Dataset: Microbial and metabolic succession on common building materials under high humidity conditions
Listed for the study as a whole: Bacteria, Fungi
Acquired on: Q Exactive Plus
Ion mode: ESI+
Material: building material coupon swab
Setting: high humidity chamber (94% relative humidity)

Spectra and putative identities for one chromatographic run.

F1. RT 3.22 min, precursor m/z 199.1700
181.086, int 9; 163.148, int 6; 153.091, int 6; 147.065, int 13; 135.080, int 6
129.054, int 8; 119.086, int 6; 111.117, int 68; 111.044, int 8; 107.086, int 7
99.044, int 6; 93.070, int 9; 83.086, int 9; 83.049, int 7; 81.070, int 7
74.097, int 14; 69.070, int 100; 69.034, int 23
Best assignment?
Composition C12H23O2+; not identified further. (p = 0.91).
Peak formulas, by exact mass: 69.034 = C4H5O+; 69.070 = C5H9+; 81.070 = C6H9+; 83.049 = C5H7O+; 83.086 = C6H11+; 93.070 = C7H9+; 99.044 = C5H7O2+; 107.086 = C8H11+; 111.117 = C8H15+; 119.086 = C9H11+; 163.148 = C12H19+

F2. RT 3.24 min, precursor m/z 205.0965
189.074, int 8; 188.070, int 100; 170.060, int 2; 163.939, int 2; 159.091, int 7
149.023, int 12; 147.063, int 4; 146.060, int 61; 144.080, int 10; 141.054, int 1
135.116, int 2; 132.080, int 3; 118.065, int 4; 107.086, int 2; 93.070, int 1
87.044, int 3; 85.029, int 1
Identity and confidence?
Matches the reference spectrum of Tryptophan. Formula C11H12N2O2, ion [M+H]+, structure NC(Cc1c[nH]c2ccccc12)C(=O)O. Ambiguous: O=C(O)CNCc1c[nH]c2ccccc12 fits too. Belongs to Organoheterocyclic compounds / Indoles and derivatives.
Peak formulas, by exact mass: 118.065 = C8H8N+; 132.080 = C9H10N+; 144.080 = C10H10N+; 146.060 = C9H8NO+; 159.091 = C10H11N2+; 170.060 = C11H8NO+; 188.070 = C11H10NO2+

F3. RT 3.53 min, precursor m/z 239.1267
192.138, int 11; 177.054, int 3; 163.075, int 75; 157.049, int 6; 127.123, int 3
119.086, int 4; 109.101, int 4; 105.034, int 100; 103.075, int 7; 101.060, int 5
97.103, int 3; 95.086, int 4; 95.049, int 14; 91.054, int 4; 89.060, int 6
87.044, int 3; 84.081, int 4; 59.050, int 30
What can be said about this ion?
Ion C13H19O4+, likely [M+H]+ of C13H18O4; structure open. (p = 0.96).
Ranked candidates for C13H18O4 [M+H]+: 2-[2-(2-methoxyethoxy)ethoxy]-1-phenylethanone, COCCOCCOCC(=O)c1ccccc1 (14%); 1-(2-hydroxypropoxy)propan-2-yl benzoate, CC(O)COCC(C)OC(=O)c1ccccc1 (9%); not listed (77%)
Peak formulas, by exact mass: 59.050 = C3H7O+; 89.060 = C4H9O2+; 95.049 = C6H7O+; 101.060 = C5H9O2+; 103.075 = C5H11O2+; 105.034 = C7H5O+; 109.101 = C8H13+; 157.049 = C7H9O4+; 163.075 = C10H11O2+

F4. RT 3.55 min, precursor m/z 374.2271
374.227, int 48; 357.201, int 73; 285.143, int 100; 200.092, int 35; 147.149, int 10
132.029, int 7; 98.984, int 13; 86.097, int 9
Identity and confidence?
Best ion formula, uncertain: C17H32N3O6+. (p = 0.84).
Peak formulas, by exact mass: 86.097 = C5H12N+; 132.029 = C4H6NO4+; 147.149 = C7H19N2O+; 200.092 = C9H14NO4+; 285.143 = C13H21N2O5+; 357.201 = C17H29N2O6+; 374.227 = precursor

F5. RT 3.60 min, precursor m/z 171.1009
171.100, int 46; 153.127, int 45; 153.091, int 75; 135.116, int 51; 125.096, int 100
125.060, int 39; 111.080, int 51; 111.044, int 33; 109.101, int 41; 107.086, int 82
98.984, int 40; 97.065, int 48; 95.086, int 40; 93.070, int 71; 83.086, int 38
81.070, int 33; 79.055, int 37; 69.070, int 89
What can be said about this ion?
Composition C9H15O3+; not identified further. (p = 1.00).
Peak formulas, by exact mass: 69.070 = C5H9+; 79.055 = C6H7+; 81.070 = C6H9+; 83.086 = C6H11+; 93.070 = C7H9+; 95.086 = C7H11+; 97.065 = C6H9O+; 107.086 = C8H11+; 109.101 = C8H13+; 111.044 = C6H7O2+; 111.080 = C7H11O+; 125.060 = C7H9O2+; 125.096 = C8H13O+; 153.091 = C9H13O2+; 171.100 = precursor

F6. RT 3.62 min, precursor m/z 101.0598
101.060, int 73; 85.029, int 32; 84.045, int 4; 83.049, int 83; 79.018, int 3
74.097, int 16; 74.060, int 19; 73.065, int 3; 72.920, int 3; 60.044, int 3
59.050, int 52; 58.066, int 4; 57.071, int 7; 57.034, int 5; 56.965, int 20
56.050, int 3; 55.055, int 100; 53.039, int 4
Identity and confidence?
Ion C5H9O2+, likely [M+H]+ of C5H8O2; structure open. (p = 0.99).
Ranked candidates for C5H8O2 [M+H]+: Acetylacetone, CC(=O)CC(C)=O (35%); 4-Oxopentanal, CC(=O)CCC=O (10%); Glutaraldehyde, O=CCCCC=O (9%); not listed (46%)
Peak formulas, by exact mass: 53.039 = C4H5+; 55.055 = C4H7+; 57.034 = C3H5O+; 57.071 = C4H9+; 59.050 = C3H7O+; 83.049 = C5H7O+; 85.029 = C4H5O2+; 101.060 = precursor

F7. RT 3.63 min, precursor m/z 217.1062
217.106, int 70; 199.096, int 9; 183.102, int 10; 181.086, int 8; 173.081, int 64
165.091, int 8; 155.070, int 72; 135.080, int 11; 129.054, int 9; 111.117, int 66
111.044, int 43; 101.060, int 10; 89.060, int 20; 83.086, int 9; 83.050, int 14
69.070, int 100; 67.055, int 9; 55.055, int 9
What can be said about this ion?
Composition C10H17O5+; not identified further. (p = 0.93).
Peak formulas, by exact mass: 55.055 = C4H7+; 67.055 = C5H7+; 69.070 = C5H9+; 83.050 = C5H7O+; 83.086 = C6H11+; 89.060 = C4H9O2+; 101.060 = C5H9O2+; 111.044 = C6H7O2+; 111.117 = C8H15+; 129.054 = C6H9O3+; 135.080 = C9H11O+; 155.070 = C8H11O3+; 173.081 = C8H13O4+; 181.086 = C10H13O3+; 199.096 = C10H15O4+; 217.106 = precursor

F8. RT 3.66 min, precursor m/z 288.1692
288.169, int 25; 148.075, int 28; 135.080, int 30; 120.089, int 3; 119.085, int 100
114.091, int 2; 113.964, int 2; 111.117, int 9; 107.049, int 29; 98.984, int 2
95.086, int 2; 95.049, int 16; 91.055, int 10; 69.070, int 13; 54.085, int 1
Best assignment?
Best formula C16H21N3O2 as [M+H]+; not identified further.
Peak formulas, by exact mass: 69.070 = C5H9+; 91.055 = C7H7+; 95.049 = C6H7O+; 107.049 = C7H7O+; 111.117 = C8H15+; 119.085 = C9H11+; 135.080 = C9H11O+; 148.075 = C9H10NO+; 288.169 = precursor

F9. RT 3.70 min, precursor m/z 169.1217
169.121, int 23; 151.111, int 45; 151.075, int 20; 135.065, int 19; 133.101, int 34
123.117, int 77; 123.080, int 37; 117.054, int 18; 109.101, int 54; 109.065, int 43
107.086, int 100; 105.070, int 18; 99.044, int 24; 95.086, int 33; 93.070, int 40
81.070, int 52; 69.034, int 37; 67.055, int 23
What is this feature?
Composition C10H17O2+; not identified further. (p = 1.00).
Peak formulas, by exact mass: 67.055 = C5H7+; 69.034 = C4H5O+; 81.070 = C6H9+; 93.070 = C7H9+; 95.086 = C7H11+; 99.044 = C5H7O2+; 105.070 = C8H9+; 107.086 = C8H11+; 109.065 = C7H9O+; 109.101 = C8H13+; 123.080 = C8H11O+; 123.117 = C9H15+; 133.101 = C10H13+; 151.111 = C10H15O+; 169.121 = precursor

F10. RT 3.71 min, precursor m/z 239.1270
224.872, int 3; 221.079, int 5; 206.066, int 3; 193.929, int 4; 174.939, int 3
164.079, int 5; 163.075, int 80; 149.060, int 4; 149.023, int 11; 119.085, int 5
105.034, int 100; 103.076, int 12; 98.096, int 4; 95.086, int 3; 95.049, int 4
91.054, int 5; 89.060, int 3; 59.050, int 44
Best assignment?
Ion C13H19O4+, likely [M+H]+ of C13H18O4; structure open. (p = 0.98).
Ranked candidates for C13H18O4 [M+H]+: 2-[2-(2-methoxyethoxy)ethoxy]-1-phenylethanone, COCCOCCOCC(=O)c1ccccc1 (14%); 1-(2-hydroxypropoxy)propan-2-yl benzoate, CC(O)COCC(C)OC(=O)c1ccccc1 (9%); not listed (77%)
Peak formulas, by exact mass: 59.050 = C3H7O+; 91.054 = C7H7+; 95.049 = C6H7O+; 103.076 = C5H11O2+; 105.034 = C7H5O+; 119.085 = C9H11+; 163.075 = C10H11O2+

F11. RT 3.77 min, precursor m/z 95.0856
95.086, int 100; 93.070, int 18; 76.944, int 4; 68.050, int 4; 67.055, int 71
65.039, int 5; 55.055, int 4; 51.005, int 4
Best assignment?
Composition C7H11+; not identified further. (p = 1.00).
Peak formulas, by exact mass: 55.055 = C4H7+; 65.039 = C5H5+; 67.055 = C5H7+; 95.086 = precursor

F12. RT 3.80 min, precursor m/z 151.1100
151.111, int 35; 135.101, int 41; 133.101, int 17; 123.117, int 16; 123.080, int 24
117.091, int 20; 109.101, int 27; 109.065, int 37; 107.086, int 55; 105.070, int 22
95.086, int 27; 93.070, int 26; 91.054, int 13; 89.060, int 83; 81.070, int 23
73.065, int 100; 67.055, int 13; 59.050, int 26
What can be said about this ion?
Composition C10H15O+; not identified further. (p = 0.92).
Peak formulas, by exact mass: 59.050 = C3H7O+; 67.055 = C5H7+; 73.065 = C4H9O+; 81.070 = C6H9+; 91.054 = C7H7+; 93.070 = C7H9+; 95.086 = C7H11+; 105.070 = C8H9+; 107.086 = C8H11+; 109.065 = C7H9O+; 109.101 = C8H13+; 123.080 = C8H11O+; 123.117 = C9H15+; 133.101 = C10H13+; 151.111 = precursor

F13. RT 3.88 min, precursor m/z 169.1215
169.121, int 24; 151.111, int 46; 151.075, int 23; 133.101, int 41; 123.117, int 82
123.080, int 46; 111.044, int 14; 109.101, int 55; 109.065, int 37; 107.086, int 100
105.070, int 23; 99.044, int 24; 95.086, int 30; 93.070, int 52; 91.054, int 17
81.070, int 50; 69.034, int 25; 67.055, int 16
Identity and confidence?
Composition C10H17O2+; not identified further. (p = 1.00).
Peak formulas, by exact mass: 67.055 = C5H7+; 69.034 = C4H5O+; 81.070 = C6H9+; 91.054 = C7H7+; 93.070 = C7H9+; 95.086 = C7H11+; 99.044 = C5H7O2+; 105.070 = C8H9+; 107.086 = C8H11+; 109.065 = C7H9O+; 109.101 = C8H13+; 111.044 = C6H7O2+; 123.080 = C8H11O+; 123.117 = C9H15+; 133.101 = C10H13+; 151.111 = C10H15O+; 169.121 = precursor

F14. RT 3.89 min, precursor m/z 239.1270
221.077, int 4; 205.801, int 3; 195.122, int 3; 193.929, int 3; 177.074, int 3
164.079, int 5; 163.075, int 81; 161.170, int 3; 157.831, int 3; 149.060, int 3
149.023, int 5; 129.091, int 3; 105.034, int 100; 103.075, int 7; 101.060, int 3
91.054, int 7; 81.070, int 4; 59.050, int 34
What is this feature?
Ion C13H19O4+, likely [M+H]+ of C13H18O4; structure open. (p = 0.98).
Ranked candidates for C13H18O4 [M+H]+: 2-[2-(2-methoxyethoxy)ethoxy]-1-phenylethanone, COCCOCCOCC(=O)c1ccccc1 (14%); 1-(2-hydroxypropoxy)propan-2-yl benzoate, CC(O)COCC(C)OC(=O)c1ccccc1 (9%); not listed (77%)
Peak formulas, by exact mass: 59.050 = C3H7O+; 91.054 = C7H7+; 103.075 = C5H11O2+; 105.034 = C7H5O+; 163.075 = C10H11O2+

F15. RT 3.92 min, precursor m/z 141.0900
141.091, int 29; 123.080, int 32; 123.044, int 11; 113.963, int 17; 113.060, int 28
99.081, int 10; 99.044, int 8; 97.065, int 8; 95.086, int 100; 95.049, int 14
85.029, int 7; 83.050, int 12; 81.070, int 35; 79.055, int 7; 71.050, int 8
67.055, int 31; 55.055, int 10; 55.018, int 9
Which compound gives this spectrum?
Composition C8H13O2+; not identified further. (p = 1.00).
Peak formulas, by exact mass: 55.018 = C3H3O+; 55.055 = C4H7+; 67.055 = C5H7+; 71.050 = C4H7O+; 79.055 = C6H7+; 81.070 = C6H9+; 83.050 = C5H7O+; 85.029 = C4H5O2+; 95.049 = C6H7O+; 95.086 = C7H11+; 97.065 = C6H9O+; 99.044 = C5H7O2+; 99.081 = C6H11O+; 113.060 = C6H9O2+; 123.080 = C8H11O+; 141.091 = precursor

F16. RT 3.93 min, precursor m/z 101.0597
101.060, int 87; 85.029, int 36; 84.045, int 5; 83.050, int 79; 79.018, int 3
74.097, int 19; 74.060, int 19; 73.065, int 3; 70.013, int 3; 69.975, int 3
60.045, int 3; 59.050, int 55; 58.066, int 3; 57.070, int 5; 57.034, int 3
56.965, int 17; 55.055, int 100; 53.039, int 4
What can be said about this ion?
Composition C5H9O2+; not identified further. Possibly formed in the source. (p = 1.00).
Peak formulas, by exact mass: 55.055 = C4H7+; 57.070 = C4H9+; 59.050 = C3H7O+; 83.050 = C5H7O+; 85.029 = C4H5O2+; 101.060 = precursor

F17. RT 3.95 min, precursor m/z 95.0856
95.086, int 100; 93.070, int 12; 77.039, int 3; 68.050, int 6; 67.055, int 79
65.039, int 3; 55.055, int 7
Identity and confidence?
Composition C7H11+; not identified further. (p = 1.00).
Peak formulas, by exact mass: 55.055 = C4H7+; 65.039 = C5H5+; 67.055 = C5H7+; 95.086 = precursor

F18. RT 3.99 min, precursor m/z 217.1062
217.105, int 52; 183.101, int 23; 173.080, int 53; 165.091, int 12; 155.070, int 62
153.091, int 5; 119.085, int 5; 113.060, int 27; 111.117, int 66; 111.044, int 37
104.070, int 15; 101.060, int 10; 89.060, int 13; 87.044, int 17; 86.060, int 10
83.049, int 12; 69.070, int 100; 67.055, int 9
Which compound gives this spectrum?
Composition C10H17O5+; not identified further. (p = 0.93).
Peak formulas, by exact mass: 67.055 = C5H7+; 69.070 = C5H9+; 83.049 = C5H7O+; 87.044 = C4H7O2+; 89.060 = C4H9O2+; 101.060 = C5H9O2+; 111.044 = C6H7O2+; 111.117 = C8H15+; 113.060 = C6H9O2+; 119.085 = C9H11+; 153.091 = C9H13O2+; 155.070 = C8H11O3+; 173.080 = C8H13O4+; 217.105 = precursor

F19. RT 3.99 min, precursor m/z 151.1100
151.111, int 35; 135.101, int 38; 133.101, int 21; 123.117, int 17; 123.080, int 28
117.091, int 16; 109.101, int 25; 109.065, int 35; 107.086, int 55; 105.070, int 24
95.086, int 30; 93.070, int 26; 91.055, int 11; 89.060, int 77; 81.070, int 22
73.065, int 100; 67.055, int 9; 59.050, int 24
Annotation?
Composition C10H15O+; not identified further. (p = 0.92).
Peak formulas, by exact mass: 59.050 = C3H7O+; 67.055 = C5H7+; 73.065 = C4H9O+; 81.070 = C6H9+; 91.055 = C7H7+; 93.070 = C7H9+; 95.086 = C7H11+; 105.070 = C8H9+; 107.086 = C8H11+; 109.065 = C7H9O+; 109.101 = C8H13+; 123.080 = C8H11O+; 123.117 = C9H15+; 133.101 = C10H13+; 151.111 = precursor

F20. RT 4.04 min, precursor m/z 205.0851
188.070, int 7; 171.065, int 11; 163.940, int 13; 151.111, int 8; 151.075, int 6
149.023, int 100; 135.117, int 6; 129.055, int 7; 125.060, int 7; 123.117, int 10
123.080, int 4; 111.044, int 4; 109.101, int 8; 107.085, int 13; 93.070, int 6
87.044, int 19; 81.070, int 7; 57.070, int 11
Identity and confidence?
Composition C12H13O3+; not identified further. (p = 1.00).
Ranked candidates for C12H14O4 [M+H-H2O]+: Monobutyl phthalate, CCCCOC(=O)c1ccccc1C(=O)O (27%); Diethyl phthalate, CCOC(=O)c1ccccc1C(=O)OCC (4%); not listed (69%)
Peak formulas, by exact mass: 57.070 = C4H9+; 81.070 = C6H9+; 87.044 = C4H7O2+; 93.070 = C7H9+; 107.085 = C8H11+; 125.060 = C7H9O2+; 129.055 = C6H9O3+; 149.023 = C8H5O3+; 151.075 = C9H11O2+

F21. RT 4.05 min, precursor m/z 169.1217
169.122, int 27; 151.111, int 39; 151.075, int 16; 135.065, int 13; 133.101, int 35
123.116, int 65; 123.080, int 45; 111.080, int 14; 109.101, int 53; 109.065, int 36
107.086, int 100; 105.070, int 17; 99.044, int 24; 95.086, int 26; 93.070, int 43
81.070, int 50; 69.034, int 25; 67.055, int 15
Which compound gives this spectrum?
Composition C10H17O2+; not identified further. (p = 1.00).
Peak formulas, by exact mass: 67.055 = C5H7+; 69.034 = C4H5O+; 81.070 = C6H9+; 93.070 = C7H9+; 95.086 = C7H11+; 99.044 = C5H7O2+; 105.070 = C8H9+; 107.086 = C8H11+; 109.065 = C7H9O+; 109.101 = C8H13+; 111.080 = C7H11O+; 123.080 = C8H11O+; 123.116 = C9H15+; 133.101 = C10H13+; 151.111 = C10H15O+; 169.122 = precursor

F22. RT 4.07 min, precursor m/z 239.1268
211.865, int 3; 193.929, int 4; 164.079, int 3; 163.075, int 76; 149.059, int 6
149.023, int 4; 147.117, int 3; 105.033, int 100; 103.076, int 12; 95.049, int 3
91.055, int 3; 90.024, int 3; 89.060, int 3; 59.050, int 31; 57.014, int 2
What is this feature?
Ion C13H19O4+, likely [M+H]+ of C13H18O4; structure open. (p = 0.99).
Ranked candidates for C13H18O4 [M+H]+: 2-[2-(2-methoxyethoxy)ethoxy]-1-phenylethanone, COCCOCCOCC(=O)c1ccccc1 (14%); 1-(2-hydroxypropoxy)propan-2-yl benzoate, CC(O)COCC(C)OC(=O)c1ccccc1 (9%); not listed (77%)
Peak formulas, by exact mass: 59.050 = C3H7O+; 103.076 = C5H11O2+; 105.033 = C7H5O+; 149.059 = C9H9O2+; 163.075 = C10H11O2+

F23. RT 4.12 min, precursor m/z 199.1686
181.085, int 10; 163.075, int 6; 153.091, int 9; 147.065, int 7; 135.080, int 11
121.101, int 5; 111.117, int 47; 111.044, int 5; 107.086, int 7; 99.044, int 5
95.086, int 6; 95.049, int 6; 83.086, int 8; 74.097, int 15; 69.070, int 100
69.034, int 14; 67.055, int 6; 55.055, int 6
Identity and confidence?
Composition C12H23O2+; not identified further. (p = 1.00).
Peak formulas, by exact mass: 55.055 = C4H7+; 67.055 = C5H7+; 69.034 = C4H5O+; 69.070 = C5H9+; 83.086 = C6H11+; 95.049 = C6H7O+; 95.086 = C7H11+; 99.044 = C5H7O2+; 107.086 = C8H11+; 111.117 = C8H15+; 121.101 = C9H13+

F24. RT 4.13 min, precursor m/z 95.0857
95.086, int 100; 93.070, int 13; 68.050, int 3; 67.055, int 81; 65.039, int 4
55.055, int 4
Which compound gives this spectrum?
Composition C7H11+; not identified further. (p = 0.99).
Peak formulas, by exact mass: 55.055 = C4H7+; 65.039 = C5H5+; 67.055 = C5H7+; 95.086 = precursor

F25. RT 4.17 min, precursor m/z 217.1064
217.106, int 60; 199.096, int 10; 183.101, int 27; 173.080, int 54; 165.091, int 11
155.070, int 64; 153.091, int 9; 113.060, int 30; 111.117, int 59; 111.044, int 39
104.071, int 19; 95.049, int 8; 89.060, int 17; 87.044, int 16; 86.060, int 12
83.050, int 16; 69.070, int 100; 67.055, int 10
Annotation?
Composition C10H17O5+; not identified further. (p = 0.93).
Peak formulas, by exact mass: 67.055 = C5H7+; 69.070 = C5H9+; 83.050 = C5H7O+; 87.044 = C4H7O2+; 89.060 = C4H9O2+; 95.049 = C6H7O+; 111.044 = C6H7O2+; 111.117 = C8H15+; 113.060 = C6H9O2+; 153.091 = C9H13O2+; 155.070 = C8H11O3+; 173.080 = C8H13O4+; 199.096 = C10H15O4+; 217.106 = precursor

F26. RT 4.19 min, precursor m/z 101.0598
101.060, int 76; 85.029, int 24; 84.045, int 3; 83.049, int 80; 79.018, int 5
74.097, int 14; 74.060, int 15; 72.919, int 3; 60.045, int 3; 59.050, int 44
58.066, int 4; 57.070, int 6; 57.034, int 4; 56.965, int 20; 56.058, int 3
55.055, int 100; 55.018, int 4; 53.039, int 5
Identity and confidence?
Composition C5H9O2+; not identified further. Possibly formed in the source. (p = 1.00).
Peak formulas, by exact mass: 53.039 = C4H5+; 55.018 = C3H3O+; 55.055 = C4H7+; 57.034 = C3H5O+; 57.070 = C4H9+; 59.050 = C3H7O+; 83.049 = C5H7O+; 85.029 = C4H5O2+; 101.060 = precursor

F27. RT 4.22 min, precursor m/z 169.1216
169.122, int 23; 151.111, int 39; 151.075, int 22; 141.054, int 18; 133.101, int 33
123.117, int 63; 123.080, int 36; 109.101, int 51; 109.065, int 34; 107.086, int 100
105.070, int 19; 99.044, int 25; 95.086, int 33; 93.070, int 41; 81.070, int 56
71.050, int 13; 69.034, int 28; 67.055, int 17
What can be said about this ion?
Composition C10H17O2+; not identified further. (p = 1.00).
Peak formulas, by exact mass: 67.055 = C5H7+; 69.034 = C4H5O+; 71.050 = C4H7O+; 81.070 = C6H9+; 93.070 = C7H9+; 95.086 = C7H11+; 99.044 = C5H7O2+; 105.070 = C8H9+; 107.086 = C8H11+; 109.065 = C7H9O+; 109.101 = C8H13+; 123.080 = C8H11O+; 123.117 = C9H15+; 133.101 = C10H13+; 151.111 = C10H15O+; 169.122 = precursor

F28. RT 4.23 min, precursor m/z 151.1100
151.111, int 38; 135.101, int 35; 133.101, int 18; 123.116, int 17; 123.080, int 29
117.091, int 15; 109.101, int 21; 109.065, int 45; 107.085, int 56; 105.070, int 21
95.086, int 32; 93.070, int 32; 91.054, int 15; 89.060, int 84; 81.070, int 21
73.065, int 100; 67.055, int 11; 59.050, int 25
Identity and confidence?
Composition C10H15O+; not identified further. (p = 0.92).
Peak formulas, by exact mass: 59.050 = C3H7O+; 67.055 = C5H7+; 73.065 = C4H9O+; 81.070 = C6H9+; 91.054 = C7H7+; 93.070 = C7H9+; 95.086 = C7H11+; 105.070 = C8H9+; 107.085 = C8H11+; 109.065 = C7H9O+; 109.101 = C8H13+; 123.080 = C8H11O+; 123.116 = C9H15+; 133.101 = C10H13+; 151.111 = precursor

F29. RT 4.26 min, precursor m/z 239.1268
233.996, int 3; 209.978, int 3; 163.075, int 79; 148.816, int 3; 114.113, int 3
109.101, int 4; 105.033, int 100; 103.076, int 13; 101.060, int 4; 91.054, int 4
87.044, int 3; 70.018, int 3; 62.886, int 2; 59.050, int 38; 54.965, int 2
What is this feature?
Ion C13H19O4+, likely [M+H]+ of C13H18O4; structure open. (p = 0.98).
Ranked candidates for C13H18O4 [M+H]+: 2-[2-(2-methoxyethoxy)ethoxy]-1-phenylethanone, COCCOCCOCC(=O)c1ccccc1 (14%); 1-(2-hydroxypropoxy)propan-2-yl benzoate, CC(O)COCC(C)OC(=O)c1ccccc1 (9%); not listed (77%)
Peak formulas, by exact mass: 59.050 = C3H7O+; 101.060 = C5H9O2+; 103.076 = C5H11O2+; 105.033 = C7H5O+; 163.075 = C10H11O2+
